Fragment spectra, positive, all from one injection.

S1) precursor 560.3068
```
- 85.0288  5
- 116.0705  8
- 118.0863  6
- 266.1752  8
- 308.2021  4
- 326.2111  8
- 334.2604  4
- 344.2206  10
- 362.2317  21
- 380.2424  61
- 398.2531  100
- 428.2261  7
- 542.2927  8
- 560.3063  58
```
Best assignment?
Likely formula C27H45NO11 ([M+H]+, ion C27H46NO11+). tR 1.9 min.
Fragment ions: 85.0288: C4H5O2+; 116.0705: C5H10NO2+; 118.0863: C5H12NO2+; 266.1752: C15H24NO3+; 362.2317: C21H32NO4+; 380.2424: C21H34NO5+; 398.2531: C21H36NO6+; 428.2261: C21H34NO8+; 560.3063: precursor
Chance of each structure for C27H45NO11 [M+H]+: OCC1NC(C(O)CCCCCCC(O)C(O)Cc2ccccc2)C(OC2OC(CO)C(O)C(O)C2O)C1O (in silico) 0.07; OCC1NC(C(O)CCCCCCC(O)C(O)Cc2ccccc2)C(O)C1OC1OC(CO)C(O)C(O)C1O (in silico) 0.04; something else 0.89

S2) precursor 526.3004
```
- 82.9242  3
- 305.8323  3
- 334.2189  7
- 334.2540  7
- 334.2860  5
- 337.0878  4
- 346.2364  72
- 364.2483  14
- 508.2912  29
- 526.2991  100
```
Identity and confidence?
Ion formula C27H44NO9+; adduct and structure open. tR 1.9 min.
Fragment ions: 334.2540: C24H32N+; 346.2364: C21H32NO3+; 364.2483: C21H34NO4+; 508.2912: C27H42NO8+ (loss of H2O); 526.2991: precursor

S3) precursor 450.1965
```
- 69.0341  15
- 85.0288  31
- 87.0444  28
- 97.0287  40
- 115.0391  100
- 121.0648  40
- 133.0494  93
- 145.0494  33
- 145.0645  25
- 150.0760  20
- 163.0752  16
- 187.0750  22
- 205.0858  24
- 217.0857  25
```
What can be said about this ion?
Ion formula C19H32NO11+; adduct and structure open. Class: Phenols. tR 2.1 min.
Fragment ions: 69.0341: C4H5O+; 85.0288: C4H5O2+; 87.0444: C4H7O2+; 97.0287: C5H5O2+; 115.0391: C5H7O3+; 121.0648: C8H9O+; 133.0494: C5H9O4+; 145.0494: C6H9O4+; 145.0645: C10H9O+; 150.0760: C5H12NO4+; 163.0752: C10H11O2+; 187.0750: C12H11O2+; 205.0858: C12H13O3+; 217.0857: C13H13O3+

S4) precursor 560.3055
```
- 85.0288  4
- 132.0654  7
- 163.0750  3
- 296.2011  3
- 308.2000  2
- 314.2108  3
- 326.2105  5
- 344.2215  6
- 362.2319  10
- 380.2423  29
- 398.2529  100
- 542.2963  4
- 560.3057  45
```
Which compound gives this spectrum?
Likely formula C27H45NO11 ([M+H]+, ion C27H46NO11+). tR 3.7 min.
Fragment ions: 85.0288: C4H5O2+; 132.0654: C5H10NO3+; 362.2319: C21H32NO4+; 380.2423: C21H34NO5+; 398.2529: C21H36NO6+; 560.3057: precursor
Chance of each structure for C27H45NO11 [M+H]+: OCC1NC(C(O)CCCCCCC(O)C(O)Cc2ccccc2)C(OC2OC(CO)C(O)C(O)C2O)C1O (in silico) 0.07; OCC1NC(C(O)CCCCCCC(O)C(O)Cc2ccccc2)C(O)C1OC1OC(CO)C(O)C(O)C1O (in silico) 0.04; something else 0.89

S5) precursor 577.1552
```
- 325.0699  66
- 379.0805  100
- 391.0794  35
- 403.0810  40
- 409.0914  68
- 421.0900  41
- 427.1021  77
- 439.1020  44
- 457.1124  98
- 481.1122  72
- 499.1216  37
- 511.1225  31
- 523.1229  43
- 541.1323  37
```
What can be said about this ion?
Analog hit: 5,7-dihydroxy-3-(4-hydroxyphenyl)-6,8-bis[3,4,5-trihydroxy-6-(hydroxymethyl)oxan-2-yl]chromen-4-one | O=c1c(-c2ccc(O)cc2)coc2c(C3OC(CO)C(O)C(O)C3O)c(O)c(C3OC(CO)C(O)C(O)C3O)c(O)c12 | [M+H]+ | delta -18.0106 | -H2O. That gives C27H29O14+. The link is tentative. tR 3.8 min.
Fragment ions: 325.0699: C18H13O6+; 379.0805: C21H15O7+; 409.0914: C22H17O8+; 427.1021: C22H19O9+; 439.1020: C23H19O9+; 457.1124: C23H21O10+; 481.1122: C25H21O10+ (loss of C2H8O4); 499.1216: C25H23O11+ (loss of C2H6O3); 511.1225: C26H23O11+ (loss of CH6O3); 523.1229: C27H23O11+ (loss of 3 H2O); 541.1323: C27H25O12+ (loss of 2 H2O)

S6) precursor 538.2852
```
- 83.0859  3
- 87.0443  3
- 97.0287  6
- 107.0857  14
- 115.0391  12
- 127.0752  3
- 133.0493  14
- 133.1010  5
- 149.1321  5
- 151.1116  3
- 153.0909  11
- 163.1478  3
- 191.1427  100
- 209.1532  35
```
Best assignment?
[M+NH4]+ of C24H40O12; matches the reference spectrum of CC(C=CC1(O)C(C)CC(=O)CC1(C)C)OC1OC(COC2OCC(O)C(O)C2O)C(O)C(O)C1O. No standard was run, so an isomer is possible. (Fatty Acyls). tR 4.0 min.
Fragment ions: 97.0287: C5H5O2+; 107.0857: C8H11+; 115.0391: C5H7O3+; 127.0752: C7H11O2+; 133.0493: C5H9O4+; 149.1321: C11H17+; 153.0909: C9H13O2+; 191.1427: C13H19O+; 209.1532: C13H21O2+

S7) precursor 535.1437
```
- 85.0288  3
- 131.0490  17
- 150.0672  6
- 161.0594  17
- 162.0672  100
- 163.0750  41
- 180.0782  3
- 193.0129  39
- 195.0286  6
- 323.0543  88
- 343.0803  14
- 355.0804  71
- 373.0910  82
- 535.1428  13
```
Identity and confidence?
Likely formula C25H26O13 ([M+H]+, ion C25H27O13+). Class: Coumarinolignans. tR 4.1 min.
Fragment ions: 131.0490: C9H7O+; 161.0594: C10H9O2+; 162.0672: C10H10O2+•; 163.0750: C10H11O2+; 193.0129: C9H5O5+; 195.0286: C9H7O5+; 323.0543: C18H11O6+; 343.0803: C18H15O7+; 355.0804: C19H15O7+; 373.0910: C19H17O8+; 535.1428: precursor

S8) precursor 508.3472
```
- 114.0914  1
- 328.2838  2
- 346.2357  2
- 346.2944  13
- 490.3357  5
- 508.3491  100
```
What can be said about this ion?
Likely formula C25H49NO9 ([M+H]+, ion C25H50NO9+). tR 4.2 min.
Fragment ions: 114.0914: C6H12NO+; 328.2838: C19H38NO3+; 346.2944: C19H40NO4+; 490.3357: C25H48NO8+ (loss of H2O); 508.3491: precursor
Chance of each structure for C25H49NO9 [M+H]+: CCCCCCCCCCCCCCC(O)C(O)C(COC1OC(CO)C(O)C(O)C1O)NC=O 0.13; something else 0.87

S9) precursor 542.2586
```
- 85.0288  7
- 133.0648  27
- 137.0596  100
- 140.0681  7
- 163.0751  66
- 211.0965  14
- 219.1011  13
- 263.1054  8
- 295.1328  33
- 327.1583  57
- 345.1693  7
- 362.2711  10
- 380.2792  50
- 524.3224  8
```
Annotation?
Ion formula C26H40NO11+; adduct and structure open. Class: Lignan glycosides. tR 4.2 min.
Fragment ions: 85.0288: C4H5O2+; 133.0648: C9H9O+; 137.0596: C8H9O2+; 163.0751: C10H11O2+; 211.0965: C11H15O4+; 219.1011: C13H15O3+; 263.1054: C18H15O2+; 295.1328: C19H19O3+; 345.1693: C20H25O5+; 380.2792: C22H38NO4+

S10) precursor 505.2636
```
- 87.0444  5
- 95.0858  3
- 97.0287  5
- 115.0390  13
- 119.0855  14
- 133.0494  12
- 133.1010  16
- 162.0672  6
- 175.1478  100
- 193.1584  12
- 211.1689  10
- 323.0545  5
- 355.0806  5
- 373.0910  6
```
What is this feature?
Ion formula C24H41O11+; adduct and structure open. tR 4.3 min.
Fragment ions: 87.0444: C4H7O2+; 97.0287: C5H5O2+; 115.0390: C5H7O3+; 119.0855: C9H11+; 133.0494: C5H9O4+; 133.1010: C10H13+; 175.1478: C13H19+; 193.1584: C13H21O+; 211.1689: C13H23O2+

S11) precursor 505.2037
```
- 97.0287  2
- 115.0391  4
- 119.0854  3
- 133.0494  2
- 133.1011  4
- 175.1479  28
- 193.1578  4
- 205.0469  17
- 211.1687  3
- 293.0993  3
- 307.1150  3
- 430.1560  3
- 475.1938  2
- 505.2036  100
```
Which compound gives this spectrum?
Likely formula C24H34O10 ([M+Na]+, ion C24H34NaO10+). tR 4.3 min.
Fragment ions: 97.0287: C5H5O2+; 115.0391: C5H7O3+; 119.0854: C9H11+; 133.0494: C5H9O4+; 133.1011: C10H13+; 175.1479: C13H19+; 193.1578: C13H21O+; 205.0469: C9H10NaO4+; 211.1687: C13H23O2+; 293.0993: C13H18NaO6+; 307.1150: C14H20NaO6+; 475.1938: C23H32NaO9+ (loss of CH2O); 505.2036: precursor
Chance of each structure for C24H34O10 [M+Na]+: COc1cc(C(O)C(CO)Oc2c(OC)cc(CCCO)cc2OC)ccc1OC(CO)CO 0.07; COc1cc(CCCO)cc(OC(CO)C(O)c2cc(OC)c(OC(CO)CO)c(OC)c2)c1 0.03; something else 0.90

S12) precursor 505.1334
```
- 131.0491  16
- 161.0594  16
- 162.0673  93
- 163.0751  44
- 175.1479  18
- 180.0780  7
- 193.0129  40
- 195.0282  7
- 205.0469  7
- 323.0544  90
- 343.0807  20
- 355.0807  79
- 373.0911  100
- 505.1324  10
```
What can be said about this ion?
Likely formula C24H24O12 ([M+H]+, ion C24H25O12+). Class: Coumarinolignans. tR 4.4 min.
Fragment ions: 131.0491: C9H7O+; 161.0594: C10H9O2+; 162.0673: C10H10O2+•; 163.0751: C10H11O2+; 175.1479: C13H19+; 193.0129: C9H5O5+; 195.0282: C9H7O5+; 323.0544: C18H11O6+; 343.0807: C18H15O7+; 355.0807: C19H15O7+; 373.0911: C19H17O8+; 505.1324: precursor

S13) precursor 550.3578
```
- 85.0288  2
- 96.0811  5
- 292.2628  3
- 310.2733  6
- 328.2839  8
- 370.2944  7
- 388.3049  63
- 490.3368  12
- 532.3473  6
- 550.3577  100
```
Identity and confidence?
Likely formula C27H51NO10 ([M+H]+, ion C27H52NO10+). Class: Fatty Acyls. tR 4.5 min.
Fragment ions: 96.0811: C6H10N+; 292.2628: C19H34NO+; 310.2733: C19H36NO2+; 328.2839: C19H38NO3+; 370.2944: C21H40NO4+; 388.3049: C21H42NO5+; 490.3368: C25H48NO8+ (loss of C2H4O2); 532.3473: C27H50NO9+ (loss of H2O); 550.3577: precursor

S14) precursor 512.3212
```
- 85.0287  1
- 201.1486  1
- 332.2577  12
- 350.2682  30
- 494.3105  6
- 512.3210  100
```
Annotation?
Ion formula C27H46NO8+; adduct and structure open. tR 4.5 min.
Fragment ions: 85.0287: C4H5O2+; 332.2577: C21H34NO2+; 350.2682: C21H36NO3+; 494.3105: C27H44NO7+ (loss of H2O); 512.3210: precursor

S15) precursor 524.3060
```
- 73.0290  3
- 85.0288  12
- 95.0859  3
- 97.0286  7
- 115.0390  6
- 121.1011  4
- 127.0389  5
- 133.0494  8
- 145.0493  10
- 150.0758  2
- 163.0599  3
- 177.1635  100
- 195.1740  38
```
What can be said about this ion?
Likely formula C24H42O11 ([M+NH4]+, ion C24H46NO11+). Class: Prenol lipids. tR 4.6 min.
Fragment ions: 85.0288: C4H5O2+; 97.0286: C5H5O2+; 115.0390: C5H7O3+; 127.0389: C6H7O3+; 133.0494: C5H9O4+; 145.0493: C6H9O4+; 177.1635: C13H21+; 195.1740: C13H23O+

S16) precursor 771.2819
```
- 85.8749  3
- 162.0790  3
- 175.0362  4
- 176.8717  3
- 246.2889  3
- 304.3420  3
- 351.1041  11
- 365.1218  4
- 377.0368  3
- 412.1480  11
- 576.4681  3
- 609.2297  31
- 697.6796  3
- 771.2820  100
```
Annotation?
Likely formula C37H48O16 ([M+Na]+, ion C37H48NaO16+). tR 4.7 min.
Fragment ions: 175.0362: C8H8NaO3+; 351.1041: C15H20NaO8+; 412.1480: C21H25NaO7+•; 609.2297: C31H38NaO11+; 771.2820: precursor
Chance of each structure for C37H48O16 [M+Na]+: COc1cc(C(O)C(CO)Oc2c(OC)cc(C3Oc4c(OC)cc(CCCO)cc4C3CO)cc2OC)ccc1OC1OC(CO)C(O)C(O)C1O (in silico) 0.13; COc1cc(CC2COC(c3cc(OC)c(OC(CO)C(O)c4ccc(OC5OC(CO)C(O)C(O)C5O)c(OC)c4)c(OC)c3)C2CO)ccc1O (in silico) 0.07; something else 0.80

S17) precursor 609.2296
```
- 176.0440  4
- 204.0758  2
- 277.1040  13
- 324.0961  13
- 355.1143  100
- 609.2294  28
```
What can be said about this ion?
Likely formula C31H38O11 ([M+Na]+, ion C31H38NaO11+). tR 4.7 min.
Fragment ions: 277.1040: C13H18NaO5+; 324.0961: C17H17NaO5+•; 355.1143: C18H20NaO6+; 609.2294: precursor

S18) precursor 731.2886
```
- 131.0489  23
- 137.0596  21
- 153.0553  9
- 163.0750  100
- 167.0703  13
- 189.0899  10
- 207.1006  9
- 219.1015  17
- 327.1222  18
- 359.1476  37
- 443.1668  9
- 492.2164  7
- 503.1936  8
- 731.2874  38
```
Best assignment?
Ion formula C37H47O15+; adduct and structure open. tR 4.8 min.
Fragment ions: 131.0489: C9H7O+; 137.0596: C8H9O2+; 153.0553: C8H9O3+; 163.0750: C10H11O2+; 167.0703: C9H11O3+; 189.0899: C12H13O2+; 207.1006: C12H15O3+; 219.1015: C13H15O3+; 327.1222: C19H19O5+; 359.1476: C20H23O6+; 731.2874: precursor

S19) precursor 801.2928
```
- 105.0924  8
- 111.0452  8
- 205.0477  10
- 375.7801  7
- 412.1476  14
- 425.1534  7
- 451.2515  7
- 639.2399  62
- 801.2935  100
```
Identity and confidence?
Likely formula C38H50O17 ([M+Na]+, ion C38H50NaO17+). Class: 2-arylbenzofuran flavonoids. tR 4.8 min.
Fragment ions: 205.0477: C9H10NaO4+; 425.1534: C31H21O2+; 639.2399: C32H40NaO12+; 801.2935: precursor
Chance of each structure for C38H50O17 [M+Na]+: COc1cc(C2Oc3c(OC)cc(CCCO)cc3C2CO)cc(OC)c1OC(CO)C(O)c1cc(OC)c(OC2OC(CO)C(O)C(O)C2O)c(OC)c1 (in silico) 0.14; something else 0.86

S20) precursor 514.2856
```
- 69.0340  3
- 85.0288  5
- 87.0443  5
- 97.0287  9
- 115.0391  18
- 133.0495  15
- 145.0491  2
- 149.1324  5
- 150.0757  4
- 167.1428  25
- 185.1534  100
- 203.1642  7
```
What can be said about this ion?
Tentative composition C22H44NO12+. tR 4.9 min.
Fragment ions: 85.0288: C4H5O2+; 87.0443: C4H7O2+; 97.0287: C5H5O2+; 115.0391: C5H7O3+; 133.0495: C5H9O4+; 149.1324: C11H17+; 150.0757: C5H12NO4+; 167.1428: C11H19O+; 185.1534: C11H21O2+; 203.1642: C11H23O3+

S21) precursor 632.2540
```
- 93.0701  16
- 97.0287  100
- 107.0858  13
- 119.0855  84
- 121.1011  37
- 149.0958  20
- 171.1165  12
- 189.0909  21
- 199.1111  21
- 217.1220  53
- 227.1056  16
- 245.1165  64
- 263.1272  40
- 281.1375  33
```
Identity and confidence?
Likely formula C28H38O15 ([M+NH4]+, ion C28H42NO15+). tR 4.9 min.
Fragment ions: 93.0701: C7H9+; 97.0287: C5H5O2+; 107.0858: C8H11+; 119.0855: C9H11+; 121.1011: C9H13+; 149.0958: C10H13O+; 171.1165: C13H15+; 189.0909: C12H13O2+; 199.1111: C14H15O+; 217.1220: C14H17O2+; 227.1056: C15H15O2+; 245.1165: C15H17O3+; 263.1272: C15H19O4+; 281.1375: C15H21O5+

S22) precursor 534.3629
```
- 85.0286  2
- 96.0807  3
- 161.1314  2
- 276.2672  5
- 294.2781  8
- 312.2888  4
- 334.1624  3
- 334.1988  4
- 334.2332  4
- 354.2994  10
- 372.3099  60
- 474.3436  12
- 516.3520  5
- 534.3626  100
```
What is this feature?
Likely formula C27H51NO9 ([M+H]+, ion C27H52NO9+). Class: Fatty Acyls. tR 5.0 min.
Fragment ions: 96.0807: C6H10N+; 276.2672: C19H34N+; 294.2781: C19H36NO+; 312.2888: C19H38NO2+; 354.2994: C21H40NO3+; 372.3099: C21H42NO4+; 474.3436: C25H48NO7+ (loss of C2H4O2); 516.3520: C27H50NO8+ (loss of H2O); 534.3626: precursor

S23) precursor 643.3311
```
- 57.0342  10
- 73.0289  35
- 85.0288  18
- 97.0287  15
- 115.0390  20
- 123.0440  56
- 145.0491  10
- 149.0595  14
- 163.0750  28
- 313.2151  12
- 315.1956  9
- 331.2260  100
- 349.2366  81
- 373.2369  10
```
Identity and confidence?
Likely formula C32H50O13 ([M+H]+, ion C32H51O13+). tR 5.1 min.
Fragment ions: 57.0342: C3H5O+; 73.0289: C3H5O2+; 85.0288: C4H5O2+; 97.0287: C5H5O2+; 115.0390: C5H7O3+; 123.0440: C7H7O2+; 145.0491: C6H9O4+; 149.0595: C9H9O2+; 163.0750: C10H11O2+; 313.2151: C21H29O2+; 315.1956: C20H27O3+; 331.2260: C21H31O3+; 349.2366: C21H33O4+; 373.2369: C23H33O4+

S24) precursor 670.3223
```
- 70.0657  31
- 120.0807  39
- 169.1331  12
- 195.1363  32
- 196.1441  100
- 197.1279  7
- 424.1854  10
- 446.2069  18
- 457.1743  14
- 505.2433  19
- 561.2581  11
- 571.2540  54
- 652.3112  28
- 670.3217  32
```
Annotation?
Likely formula C37H43N5O7 ([M+H]+, ion C37H44N5O7+). Class: Carboxylic acids and derivatives. tR 5.1 min.
Fragment ions: 70.0657: C4H8N+; 120.0807: C8H10N+; 169.1331: C9H17N2O+; 195.1363: C10H17N3O+•; 196.1441: C10H18N3O+; 197.1279: C10H17N2O2+; 424.1854: C23H26N3O5+; 446.2069: C26H28N3O4+; 457.1743: C27H25N2O5+; 505.2433: C28H33N4O5+; 561.2581: C32H37N2O7+; 571.2540: C32H35N4O6+ (loss of C5H9NO); 652.3112: C37H42N5O6+ (loss of H2O); 670.3217: precursor

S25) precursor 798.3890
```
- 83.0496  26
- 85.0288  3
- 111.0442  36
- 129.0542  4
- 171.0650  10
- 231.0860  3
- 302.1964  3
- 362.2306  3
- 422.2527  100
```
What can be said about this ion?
Ion formula C39H60NO16+; adduct and structure open. tR 5.1 min.
Fragment ions: 83.0496: C5H7O+; 111.0442: C6H7O2+; 171.0650: C8H11O4+; 422.2527: C23H36NO6+

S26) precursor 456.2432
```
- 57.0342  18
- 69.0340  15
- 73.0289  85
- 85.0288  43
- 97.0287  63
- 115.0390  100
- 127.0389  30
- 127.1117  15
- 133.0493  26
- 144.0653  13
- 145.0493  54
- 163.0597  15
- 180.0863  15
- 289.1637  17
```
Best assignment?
Level 3: related to the [M+NH4]+ ion of 3-Hexenylvicianoside, CCC=CCCOC1OC(COC2OCC(O)C(O)C2O)C(O)C(O)C1O, with +C2H4O (+44.0262 Da). That gives C19H34O11 ([M+NH4]+). The link is tentative. tR 5.1 min.
Fragment ions: 57.0342: C3H5O+; 69.0340: C4H5O+; 73.0289: C3H5O2+; 85.0288: C4H5O2+; 97.0287: C5H5O2+; 115.0390: C5H7O3+; 127.0389: C6H7O3+; 127.1117: C8H15O+; 133.0493: C5H9O4+; 145.0493: C6H9O4+; 163.0597: C6H11O5+; 289.1637: C14H25O6+

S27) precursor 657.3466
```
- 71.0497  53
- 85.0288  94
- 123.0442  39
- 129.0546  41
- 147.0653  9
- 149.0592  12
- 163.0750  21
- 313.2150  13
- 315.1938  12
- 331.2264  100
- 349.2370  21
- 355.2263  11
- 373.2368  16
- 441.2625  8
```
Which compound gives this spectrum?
Likely formula C33H52O13 ([M+H]+, ion C33H53O13+). tR 5.1 min.
Fragment ions: 71.0497: C4H7O+; 85.0288: C4H5O2+; 123.0442: C7H7O2+; 129.0546: C6H9O3+; 147.0653: C6H11O4+; 149.0592: C9H9O2+; 163.0750: C10H11O2+; 313.2150: C21H29O2+; 315.1938: C20H27O3+; 331.2264: C21H31O3+; 349.2370: C21H33O4+; 355.2263: C23H31O3+; 373.2368: C23H33O4+

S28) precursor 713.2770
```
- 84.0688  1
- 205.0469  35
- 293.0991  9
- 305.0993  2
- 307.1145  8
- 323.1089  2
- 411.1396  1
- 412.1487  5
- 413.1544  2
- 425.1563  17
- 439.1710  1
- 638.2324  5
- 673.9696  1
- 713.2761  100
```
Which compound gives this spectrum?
Likely formula C35H46O14 ([M+Na]+, ion C35H46NaO14+). tR 5.1 min.
Fragment ions: 205.0469: C9H10NaO4+; 293.0991: C13H18NaO6+; 305.0993: C14H18NaO6+; 307.1145: C14H20NaO6+; 323.1089: C14H20NaO7+; 412.1487: C21H25NaO7+•; 425.1563: C22H26NaO7+; 713.2761: precursor

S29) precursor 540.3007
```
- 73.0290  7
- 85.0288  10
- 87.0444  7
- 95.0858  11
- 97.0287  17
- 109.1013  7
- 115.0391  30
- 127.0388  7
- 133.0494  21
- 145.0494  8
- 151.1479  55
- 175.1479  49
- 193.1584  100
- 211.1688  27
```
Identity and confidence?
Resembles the [M+NH4]+ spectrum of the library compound (CC(C=CC1(O)C(C)CC(=O)CC1(C)C)OC1OC(COC2OCC(O)C(O)C2O)C(O)C(O)C1O, m/z 538.2858); the precursor differs by +H2. So [M+NH4]+ of C24H42O12. The scaffold is a hypothesis. tR 5.2 min.
Fragment ions: 85.0288: C4H5O2+; 87.0444: C4H7O2+; 95.0858: C7H11+; 97.0287: C5H5O2+; 109.1013: C8H13+; 115.0391: C5H7O3+; 133.0494: C5H9O4+; 151.1479: C11H19+; 175.1479: C13H19+; 193.1584: C13H21O+; 211.1688: C13H23O2+

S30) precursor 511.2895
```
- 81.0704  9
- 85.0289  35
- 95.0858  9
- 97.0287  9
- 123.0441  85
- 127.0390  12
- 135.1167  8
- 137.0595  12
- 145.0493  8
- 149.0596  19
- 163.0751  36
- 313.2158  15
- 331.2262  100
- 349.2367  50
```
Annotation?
Ion formula C27H43O9+; adduct and structure open. tR 5.3 min.
Fragment ions: 81.0704: C6H9+; 85.0289: C4H5O2+; 95.0858: C7H11+; 97.0287: C5H5O2+; 123.0441: C7H7O2+; 127.0390: C6H7O3+; 135.1167: C10H15+; 137.0595: C8H9O2+; 145.0493: C6H9O4+; 149.0596: C9H9O2+; 163.0751: C10H11O2+; 313.2158: C21H29O2+; 331.2262: C21H31O3+; 349.2367: C21H33O4+

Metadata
Sample origin: Tilia americana
MS platform: Orbitrap Fusion
Setting: botanical garden, adult live plants
Material: stem
Project: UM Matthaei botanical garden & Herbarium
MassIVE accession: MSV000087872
